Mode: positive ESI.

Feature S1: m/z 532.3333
strong (>30%): 133.085 [C6H13O3+] 117.054 [C5H9O3+] 89.059 [C4H9O2+]
medium (5-30%): 177.111 [C8H17O4+] 161.080 [C7H13O4+] 118.057
weak (<5%): 134.089 107.070 87.044 59.049
Assignment: Ion C23H50NO12+, likely [M+NH4]+ of C23H46O12; structure open. Likely class: Carboxylic acids and derivatives. Eluted at 4.3 min.
Candidates for C23H46O12 [M+NH4]+, with the chance of each: CCOCCOCCOCCOCCOCCOCCOCCOCCOCCOCC(=O)OC (30%); CCOC(=O)CCOCCOCCOCCOCCOCCOCCOCCOCCOCCO (8%); none of these (62%)

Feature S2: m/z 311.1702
strong (>30%): 117.054 [C5H9O3+]
medium (5-30%): 133.085 [C6H13O3+] 89.059 [C4H9O2+] 59.049 [C3H7O+]
weak (<5%): 177.111 161.080 131.070 118.057 87.044
Assignment: Ion formula C13H27O8+; adduct and structure open. Likely class: Carboxylic acids and derivatives. Eluted at 3.4 min.

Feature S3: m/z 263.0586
strong (>30%): 263.058 [C13H12ClN2O2+ (precursor)] 245.047 [C13H10ClN2O+ (H2O lost)]
weak (<5%): 246.051 210.079 119.085
Assignment: Best structure, with high confidence: Clonixin, Cc1c(Cl)cccc1Nc1ncccc1C(=O)O (C13H11ClN2O2, [M+H]+). Eluted at 5.9 min.
Candidates for C13H11ClN2O2 [M+H]+, with the chance of each: Clonixin, Cc1c(Cl)cccc1Nc1ncccc1C(=O)O (94%); none of these (6%)

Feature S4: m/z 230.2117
strong (>30%): 230.211 [C13H28NO2+ (precursor)]
medium (5-30%): 212.201 [C13H26NO+ (H2O lost)] 199.169 [C12H23O2+ (CH5N lost)] 185.173 181.158 [C12H21O+ (CH7NO lost)]
weak (<5%): 213.204 194.190 [C13H24N+ (2 H2O lost)] 184.169 [C11H22NO+ (C2H6O lost)] 163.148 [C12H19+ (CH9NO2 lost)] 121.101 [C9H13+] 113.096 [C7H13O+] 111.080 [C7H11O+] 101.059 [C5H9O2+] 97.101 [C7H13+] 95.085 [C7H11+] 83.085 [C6H11+] 81.070 [C6H9+] 71.049 [C4H7O+]
Assignment: Ion C13H28NO2+, likely [M+H]+ of C13H27NO2; structure open. Eluted at 5.8 min.

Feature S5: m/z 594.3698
strong (>30%): 133.085 [C6H13O3+] 89.059 [C4H9O2+]
medium (5-30%): 177.112 [C8H17O4+] 145.086 [C7H13O3+] 107.070 [C4H11O3+] 101.059 [C5H9O2+] 87.043 [C4H7O2+]
weak (<5%): 577.324 295.177 283.175 239.149 221.139 195.123 189.112 131.070
Assignment: Ion C25H56NO14+, likely [M+NH4]+ of C25H52O14; structure open. Likely class: Glycerolipids. Eluted at 3.8 min.
Candidates for C25H52O14 [M+NH4]+, with the chance of each: OCCOCCOCCOCCOCCOCCOCC(O)COCCOCCOCCOCCOCCO (in silico) (7%); OCCOCCOCCOCCOCCOCCOCCOCCOCCOCCOCCOCC(O)CO (in silico) (5%); COC(O)COCCOCCOCCOCCOCCOCCOCCOCCOCCOCCOCCO (4%); OCCOCCOCCOCCOCCOCCOCCOCC(O)COCCOCCOCCOCCO (in silico) (3%); none of these (81%)

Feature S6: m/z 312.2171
strong (>30%): 312.217 [C17H30NO4+ (precursor)] 253.143 [C14H21O4+ (C3H9N lost)] 85.028 [C4H5O2+]
medium (5-30%): 254.146 169.122 [C10H17O2+] 151.111 [C10H15O+] 123.116 [C9H15+]
weak (<5%): 170.125 144.102 [C7H14NO2+] 124.120 95.085 93.069 [C7H9+] 86.031 81.070 67.054 60.080 [C3H10N+]
Assignment: CAR 10:2, C17H29NO4, [M+H]+; acylcarnitine by its class-specific fragments. Eluted at 6.4 min.

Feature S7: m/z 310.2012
strong (>30%): 310.201 [C17H28NO4+ (precursor)] 251.127 [C14H19O4+ (C3H9N lost)] 85.028 [C4H5O2+]
medium (5-30%): 157.049 [C7H9O4+] 149.095 [C10H13O+] 144.101 [C7H14NO2+] 131.085 [C10H11+] 121.101 [C9H13+] 93.069 [C7H9+]
weak (<5%): 167.106 107.085 105.069 103.038 81.069 79.054 60.080
Assignment: acylcarnitine; CAR 10:3; C17H27NO4; [M+H]+. Eluted at 6.4 min.

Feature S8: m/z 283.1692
strong (>30%): 283.169 [C19H23O2+ (precursor)]
medium (5-30%): 265.158 [C19H21O+ (H2O lost)] 173.096 [C12H13O+] 171.080 [C12H11O+] 147.080 [C10H11O+]
weak (<5%): 223.110 [C16H15O+ (C3H8O lost)] 211.112 [C15H15O+ (C4H8O lost)] 209.097 121.064 [C8H9O+] 109.064 [C7H9O+]
Assignment: Ion formula C19H23O2+; adduct and structure open. Likely class: Steroids and steroid derivatives. Eluted at 5.4 min.
Candidates for C19H22O2 [M+H]+, with the chance of each: CC12C=CC(=O)C=C1CCC1=C2CCC2(C)C(=O)CCC12 (27%); 3-Hydroxy-1-methylestra-1,3,5(10),6-tetraen-17-one, Cc1cc(O)cc2c1C1CCC3(C)C(=O)CCC3C1C=C2 (4%); none of these (69%)

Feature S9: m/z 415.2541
strong (>30%): 133.085 [C6H13O3+] 89.059 [C4H9O2+]
medium (5-30%): 177.112 [C8H17O4+] 107.070 [C4H11O3+]
weak (<5%): 134.089 131.070 [C6H11O3+] 90.062 87.044 [C4H7O2+]
Assignment: C18H38O10, [M+H]+: Nonaethylene glycol or an isomer (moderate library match). OCCOCCOCCOCCOCCOCCOCCOCCOCCO. Class: Organooxygen compounds. Eluted at 3.1 min.

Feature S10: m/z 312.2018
strong (>30%): 267.143 [C11H23O7+ (C2H7N lost)] 117.054 [C5H9O3+]
medium (5-30%): 207.122 [C9H19O5+] 161.080 [C7H13O4+] 133.085 [C6H13O3+] 89.059 [C4H9O2+]
weak (<5%): 295.167 270.123 268.146 267.169 235.119 179.091 151.075 131.070 121.086 118.057 107.070 103.039
Assignment: Ion C13H30NO7+, likely [M+NH4]+ of C13H26O7; structure open. Eluted at 3.0 min.
Candidates for C13H26O7 [M+NH4]+, with the chance of each: CCOCCOCCOCCOCCOCC(=O)OC (8%); CCOC(=O)CCOCCOCCOCCOCCO (7%); none of these (85%)

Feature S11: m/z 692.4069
strong (>30%): 133.085 [C6H13O3+] 89.059 [C4H9O2+] 87.044 [C4H7O2+]
medium (5-30%): 287.148 [C14H23O6+] 199.095 [C10H15O4+] 177.111 [C8H17O4+] 173.080 [C8H13O4+] 155.070 [C8H11O3+] 151.096 [C6H15O4+] 137.059 [C8H9O2+] 131.070 [C6H11O3+] 129.054 [C6H9O3+] 125.059 [C7H9O2+] 111.044 [C6H7O2+] 107.070 [C4H11O3+] 99.043 [C5H7O2+] 83.049 [C5H7O+] 69.033 [C4H5O+]
Assignment: Ion C30H62NO16+, likely [M+NH4]+ of C30H58O16; structure open. Eluted at 4.2 min.

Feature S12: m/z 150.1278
strong (>30%): 150.127 [C10H16N+ (precursor)] 119.085 [C9H11+ (CH5N lost)] 91.054 [C7H7+ (C3H9N lost)]
Assignment: Ion formula C10H16N+; adduct and structure open. Likely class: Benzene and substituted derivatives. Eluted at 3.2 min.

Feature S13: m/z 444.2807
strong (>30%): 133.085 [C6H13O3+] 117.054 [C5H9O3+]
medium (5-30%): 177.111 [C8H17O4+] 161.080 [C7H13O4+] 118.057 89.059 [C4H9O2+]
weak (<5%): 399.221 134.089 87.044 59.049
Assignment: Ion C19H42NO10+, likely [M+NH4]+ of C19H38O10; structure open. Likely class: Carboxylic acids and derivatives. Eluted at 3.9 min.
Candidates for C19H38O10 [M+NH4]+, with the chance of each: CCOC(=O)CCOCCOCCOCCOCCOCCOCCOCCO (30%); CCOCCOCCOCCOCCOCCOCCOCCOCC(=O)OC (22%); none of these (48%)

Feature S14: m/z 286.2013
strong (>30%): 286.201 [C15H28NO4+ (precursor)] 227.127 [C12H19O4+ (C3H9N lost)] 85.028 [C4H5O2+]
medium (5-30%): 228.131 97.101 [C7H13+]
weak (<5%): 144.101 [C7H14NO2+] 125.096 [C8H13O+] 86.031 60.080 [C3H10N+]
Assignment: Ion formula C15H28NO4+; adduct and structure open. Likely class: Fatty Acyls. Eluted at 5.7 min.

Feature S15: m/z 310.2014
strong (>30%): 310.201 [C17H28NO4+ (precursor)] 251.127 [C14H19O4+ (C3H9N lost)] 85.028 [C4H5O2+]
medium (5-30%): 252.130 157.049 [C7H9O4+] 149.096 [C10H13O+] 144.101 [C7H14NO2+] 121.101 [C9H13+] 93.069 [C7H9+] 86.031
weak (<5%): 167.106 131.085 [C10H11+] 107.085 105.069 103.038 81.069 79.054 60.080 [C3H10N+]
Assignment: CAR 10:3, C17H27NO4, [M+H]+; acylcarnitine by its class-specific fragments. The chain is known only by its carbons and double bonds. Eluted at 6.4 min.

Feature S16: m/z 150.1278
strong (>30%): 150.127 [C10H16N+ (precursor)] 119.085 [C9H11+ (CH5N lost)] 91.054 [C7H7+ (C3H9N lost)]
Assignment: Ion formula C10H16N+; adduct and structure open. Likely class: Benzene and substituted derivatives. Eluted at 3.0 min.

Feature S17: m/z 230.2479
strong (>30%): 230.247 [C14H32NO+ (precursor)]
medium (5-30%): 212.237 [C14H30N+ (H2O lost)]
weak (<5%): 213.240
Assignment: Ion C14H32NO+, likely [M+H]+ of C14H31NO; structure open. Eluted at 6.1 min.

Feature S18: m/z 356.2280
strong (>30%): 117.054 [C5H9O3+]
medium (5-30%): 311.169 [C13H27O8+ (C2H7N lost)] 177.112 [C8H17O4+] 161.080 [C7H13O4+] 133.085 [C6H13O3+] 118.058 89.059 [C4H9O2+]
weak (<5%): 356.227 [C15H34NO8+ (precursor)] 312.173 223.117 131.070
Assignment: Ion C15H34NO8+, likely [M+NH4]+ of C15H30O8; structure open. Eluted at 3.4 min.
Candidates for C15H30O8 [M+NH4]+, with the chance of each: CCOCCOCCOCCOCCOCCOCC(=O)OC (30%); CCOC(=O)CCOCCOCCOCCOCCOCCO (4%); none of these (66%)

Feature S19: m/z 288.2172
strong (>30%): 288.217 [C15H30NO4+ (precursor)] 228.195 [C13H26NO2+ (C2H4O2 lost)] 214.180 [C12H24NO2+ (C3H6O2 lost)]
medium (5-30%): 229.198 215.183 176.091 130.086 [C6H12NO2+] 116.070 [C5H10NO2+]
weak (<5%): 229.143 102.054 [C4H8NO2+] 85.028 71.085 [C5H11+]
Assignment: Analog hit: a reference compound | CCCCCCCCCNC(CC(=O)O)C(=O)O | [M+H]+ | delta +28.0313 | +C2H4. Ion C15H30NO4+, neutral C15H29NO4. The formula is firmer than the structure. Eluted at 6.0 min.

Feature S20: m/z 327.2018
strong (>30%): 133.085 [C6H13O3+] 89.059 [C4H9O2+]
medium (5-30%): 177.112 [C8H17O4+] 107.070 [C4H11O3+]
weak (<5%): 327.200 [C14H31O8+ (precursor)] 283.175 239.148 151.096 134.089 90.062 87.044
Assignment: Ion formula C14H31O8+; adduct and structure open. Likely class: Organooxygen compounds. Eluted at 3.0 min.

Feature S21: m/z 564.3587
strong (>30%): 133.085 [C6H13O3+] 89.059 [C4H9O2+]
medium (5-30%): 254.080 199.229 177.112 [C8H17O4+] 173.117 [C9H17O3+] 131.069 95.952
weak (<5%): 58.919
Assignment: Best structure, with high confidence: dodecaethylene glycol, OCCOCCOCCOCCOCCOCCOCCOCCOCCOCCOCCOCCO (C24H50O13, [M+NH4]+). Likely class: Organooxygen compounds. Eluted at 4.0 min.
Candidates for C24H50O13 [M+NH4]+, with the chance of each: dodecaethylene glycol, OCCOCCOCCOCCOCCOCCOCCOCCOCCOCCOCCOCCO (95%); none of these (5%)

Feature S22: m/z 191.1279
strong (>30%): 117.054 [C5H9O3+ (C4H10O lost)]
medium (5-30%): 173.095 163.111 145.101 135.065 [C5H11O4+ (C4H8 lost)] 103.038 [C4H7O3+ (C5H12O lost)] 59.049 [C3H7O+]
weak (<5%): 149.059 135.043 131.085
Assignment: Ion C9H19O4+, likely [M+H]+ of C9H18O4; structure open. Eluted at 6.1 min.

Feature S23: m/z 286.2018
strong (>30%): 286.204 227.127 [C12H19O4+ (C3H9N lost)] 85.028 [C4H5O2+]
medium (5-30%): 99.044
weak (<5%): 268.229 254.187 144.102 143.107 [C8H15O2+] 125.096 [C8H13O+] 97.101 60.081 [C3H10N+]
Assignment: Lipid CAR 8:1 (C15H27NO4, [M+H]+), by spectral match. (acylcarnitine). Eluted at 5.9 min.

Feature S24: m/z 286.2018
strong (>30%): 286.204 227.128 [C12H19O4+ (C3H9N lost)] 85.028 [C4H5O2+]
medium (5-30%): 99.044
weak (<5%): 254.188 144.102 143.107 [C8H15O2+] 125.096 [C8H13O+] 97.101 60.080 [C3H10N+]
Assignment: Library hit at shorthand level: CAR 8:1 | C15H27NO4 | [M+H]+. Compound class: acylcarnitine. Eluted at 5.9 min.

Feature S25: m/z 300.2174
strong (>30%): 300.220 241.143 [C13H21O4+ (C3H9N lost)] 139.111 [C9H15O+] 85.028 [C4H5O2+]
medium (5-30%): 171.065 [C8H11O4+] 157.122 [C9H17O2+] 111.116 [C8H15+]
weak (<5%): 255.216 144.101 [C7H14NO2+] 121.102 95.085 69.069 [C5H9+] 60.080 [C3H10N+]
Assignment: Fragments are those of a acylcarnitine. Mass fits CAR 9:1, C16H29NO4, as [M+H]+. Eluted at 6.5 min.

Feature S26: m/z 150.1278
strong (>30%): 150.127 [C10H16N+ (precursor)] 119.085 [C9H11+ (CH5N lost)] 91.054 [C7H7+ (C3H9N lost)]
Assignment: Ion formula C10H16N+; adduct and structure open. Likely class: Benzene and substituted derivatives. Eluted at 2.9 min.

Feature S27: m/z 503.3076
strong (>30%): 133.086 [C6H13O3+] 89.059 [C4H9O2+]
medium (5-30%): 177.112 [C8H17O4+] 134.089 107.070 [C4H11O3+] 90.063 87.044 [C4H7O2+]
weak (<5%): 131.070 [C6H11O3+]
Assignment: [M+H]+, C22H46O12, OCCOCCOCCOCCOCCOCCOCCOCCOCCOCCOCCO, undecaethylene glycol [level 2]. Class: Organic oxygen compounds / Organooxygen compounds. Eluted at 3.8 min.

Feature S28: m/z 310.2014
strong (>30%): 310.201 [C17H28NO4+ (precursor)] 251.127 [C14H19O4+ (C3H9N lost)] 85.028 [C4H5O2+]
medium (5-30%): 167.106 [C10H15O2+] 157.049 [C7H9O4+] 149.096 [C10H13O+] 121.101 [C9H13+]
weak (<5%): 145.083 144.101 [C7H14NO2+] 144.080 131.085 [C10H11+] 107.085 105.069 [C8H9+] 103.038 93.069 [C7H9+] 81.069 79.054 60.080 [C3H10N+]
Assignment: Fragments are those of a acylcarnitine. Mass fits CAR 10:3, C17H27NO4, as [M+H]+. Eluted at 6.2 min.

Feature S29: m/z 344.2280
strong (>30%): 133.085 [C6H13O3+] 89.059 [C4H9O2+]
medium (5-30%): 327.200 [C14H31O8+ (NH3 lost)] 298.162 283.174 [C12H27O7+ (C2H7NO lost)] 239.148 [C10H23O6+] 177.111 [C8H17O4+] 144.065 107.070 [C4H11O3+]
weak (<5%): 304.119 195.122 157.048 151.096
Assignment: Best structure, with high confidence: heptaethylene glycol, OCCOCCOCCOCCOCCOCCOCCO (C14H30O8, [M+NH4]+). Likely class: Organooxygen compounds. Eluted at 3.0 min.
Candidates for C14H30O8 [M+NH4]+, with the chance of each: heptaethylene glycol, OCCOCCOCCOCCOCCOCCOCCO (93%); none of these (7%)

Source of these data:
Source given for the study: environmental samples
Instrument: LTQ Orbitrap Elite
Study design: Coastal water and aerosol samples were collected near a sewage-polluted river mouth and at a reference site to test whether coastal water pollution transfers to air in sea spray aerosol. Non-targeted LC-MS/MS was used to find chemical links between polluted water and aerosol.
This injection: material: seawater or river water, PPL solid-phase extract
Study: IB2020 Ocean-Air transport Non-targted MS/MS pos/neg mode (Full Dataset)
